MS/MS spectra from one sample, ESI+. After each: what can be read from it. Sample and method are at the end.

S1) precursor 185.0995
79.054:72[C6H7+] 81.070:218[C6H9+] 85.065:107[C5H9O+] 93.070:85[C7H9+ (loss of C3H8OS)] 95.086:999[C7H11+ (loss of C3H6OS)] 107.086:146[C8H11+ (loss of C2H6OS)] 109.065:114[C7H9O+ (loss of C3H8S)] 121.101:60 123.080:816 125.060:110 125.096:92[C8H13O+ (loss of C2H4S)] 126.091:63 167.107:107 185.100:352[precursor]
Annotation: Ion formula C10H17OS+; adduct and structure open. (p = 1.00). Retention 1.5 min.

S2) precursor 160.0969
98.096:999[C6H12N+ (loss of CH2O3)] 114.091:61[C6H12NO+ (loss of CH2O2)] 142.086:364[C7H12NO2+ (loss of H2O)] 160.097:155[precursor]
Annotation: C7H14NO3+; most likely C7H13NO3 as [M+H]+. No structure assigned. (p = 0.93). Retention 1.4 min.
Chance of each structure for C7H13NO3 [M+H]+: 7-amino-3-oxoheptanoic acid, NCCCCC(=O)CC(=O)O: 0.10; something else: 0.90

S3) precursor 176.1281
98.096:459[C6H12N+ (loss of C2H6O3)] 101.060:54[C5H9O2+ (loss of C3H9NO)] 116.107:756[C6H14NO+ (loss of C2H4O2)] 130.065:36 134.118:326[C6H16NO2+ (loss of C2H2O)] 140.107:45[C8H14NO+ (loss of 2 H2O)] 158.060:32 158.118:999[C8H16NO2+ (loss of H2O)] 176.128:55[precursor]
Annotation: C8H18NO3+; most likely C8H17NO3 as [M+H]+. No structure assigned. (p = 0.99). Retention 1.5 min.
Chance of each structure for C8H17NO3 [M+H]+: N,N-bis(2-hydroxypropyl)acetamide, CC(=O)N(CC(C)O)CC(C)O: 0.12; something else: 0.88

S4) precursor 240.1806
89.060:432[C4H9O2+] 103.039:72[C4H7O3+] 107.070:42[C4H11O3+] 133.086:282 151.097:55[C6H15O4+ (loss of C4H11NO)] 177.113:64[C8H17O4+ (loss of C2H9NO)] 195.123:999[C8H19O5+ (loss of C2H7N)] 205.053:41 222.074:46 222.113:32 223.108:37
Annotation: C10H26NO5+; most likely C10H22O5 as [M+NH4]+. No structure assigned. (p = 0.93). Retention 1.4 min.
Chance of each structure for C10H22O5 [M+NH4]+: 3,6,9,12-Tetraoxatetradecan-1-ol, CCOCCOCCOCCOCCO: 0.43; something else: 0.57

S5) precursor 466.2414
87.056:36[C3H7N2O+] 112.087:58[C5H10N3+] 115.087:86[C5H11N2O+] 120.081:305[C8H10N+] 162.092:48[C10H12NO+] 166.086:45[C9H12NO2+] 172.108:41[C7H14N3O2+] 173.093:44[C7H13N2O3+] 197.104:59[C8H13N4O2+] 207.113:422[C11H15N2O2+] 215.114:176[C8H15N4O3+] 235.107:80[C12H15N2O3+] 409.220:42[C18H29N6O5+ (loss of C2H3NO)] 466.242:999[precursor]
Annotation: C20H32N7O6+; most likely C20H31N7O6 as [M+H]+. No structure assigned. Likely class: Polypeptides. (p = 0.99). Retention 1.4 min.

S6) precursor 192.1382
97.065:50[C6H9O+ (loss of C6H9N)] 99.044:31 100.076:58[C5H10NO+ (loss of C7H8)] 111.080:41[C7H11O+ (loss of C5H7N)] 115.075:40 119.049:939[C8H7O+ (loss of C4H11N)] 129.055:45 139.075:92 157.086:134 192.138:999[precursor]
Annotation: Ion formula C12H18NO+; adduct and structure open. (p = 1.00). Retention 1.6 min.

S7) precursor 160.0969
98.096:999[C6H12N+ (loss of CH2O3)] 142.086:354[C7H12NO2+ (loss of H2O)] 160.097:150[precursor]
Annotation: Ion formula C7H14NO3+; adduct and structure open. (p = 1.00). Retention 1.5 min.

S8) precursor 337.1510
76.040:47[C2H6NO2+] 87.055:41[C3H7N2O+] 115.050:169[C4H7N2O2+] 120.081:999[C8H10N+] 132.081:31 133.061:145[C4H9N2O3+] 177.103:171[C10H13N2O+] 190.082:110[C6H12N3O4+] 205.098:248[C11H13N2O2+] 262.119:44[C13H16N3O3+ (loss of C2H5NO2)] 301.118:30 319.093:34 319.130:82 320.121:35
Annotation: C15H21N4O5+; most likely C15H20N4O5 as [M+H]+. No structure assigned. (p = 1.00). Retention 1.5 min.
Chance of each structure for C15H20N4O5 [M+H]+: NC(Cc1ccccc1)C(=O)NCC(=O)NCC(=O)NCC(=O)O (in silico): 0.21; something else: 0.79

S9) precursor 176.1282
98.096:400[C6H12N+ (loss of C2H6O3)] 101.060:48[C5H9O2+ (loss of C3H9NO)] 116.107:633[C6H14NO+ (loss of C2H4O2)] 130.065:34 134.118:277[C6H16NO2+ (loss of C2H2O)] 140.107:38 158.118:999[C8H16NO2+ (loss of H2O)] 176.128:50[precursor]
Annotation: C8H18NO3+; most likely C8H17NO3 as [M+H]+. No structure assigned. (p = 0.99). Retention 1.4 min.
Chance of each structure for C8H17NO3 [M+H]+: N,N-bis(2-hydroxypropyl)acetamide, CC(=O)N(CC(C)O)CC(C)O: 0.12; something else: 0.88

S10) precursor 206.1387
76.076:999[C3H10NO+] 81.070:90 90.091:64 95.049:58[C6H7O+] 98.096:100 102.055:276[C4H8NO2+] 125.060:213 144.102:159 153.055:83 153.091:65 170.118:205[C9H16NO2+ (loss of 2 H2O)] 171.065:286 188.128:435[C9H18NO3+ (loss of H2O)] 206.138:701[precursor]
Annotation: Tentative: Dexpanthenol (C9H19NO4, [M+H]+), CC(C)(CO)C(O)C(=O)NCCCO, or a close isomer. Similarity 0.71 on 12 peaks. Retention 1.4 min.

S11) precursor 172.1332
83.086:142[C6H11+ (loss of C3H7NO2)] 90.091:999[C4H12NO+ (loss of C5H6O)] 172.134:213[precursor]
Annotation: Ion formula C9H18NO2+; adduct and structure open. (p = 1.00). Retention 1.4 min.

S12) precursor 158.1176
76.076:223[C3H10NO+ (loss of C5H6O)] 94.065:175[C6H8N+ (loss of C2H8O2)] 96.081:760[C6H10N+ (loss of C2H6O2)] 98.060:198[C5H8NO+ (loss of C3H8O)] 98.097:351[C6H12N+ (loss of C2H4O2)] 100.112:179[C6H14N+ (loss of C2H2O2)] 102.091:153[C5H12NO+ (loss of C3H4O)] 106.992:219 112.076:329[C6H10NO+ (loss of C2H6O)] 114.091:999[C6H12NO+ (loss of C2H4O)] 116.107:401[C6H14NO+ (loss of C2H2O)] 125.003:271 140.070:204 158.118:950[precursor]
Annotation: Ion formula C8H16NO2+; adduct and structure open. (p = 1.00). Retention 1.4 min.

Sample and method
Source given for the study: environmental samples
Acquired on: Q Exactive
Study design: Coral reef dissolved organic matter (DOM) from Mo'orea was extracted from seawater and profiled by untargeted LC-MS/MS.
Method: Q Exactive LC-MS/MS, PPL extract
Setting: coral reef, Mo'orea
Material: seawater DOM (PPL extract)
Study: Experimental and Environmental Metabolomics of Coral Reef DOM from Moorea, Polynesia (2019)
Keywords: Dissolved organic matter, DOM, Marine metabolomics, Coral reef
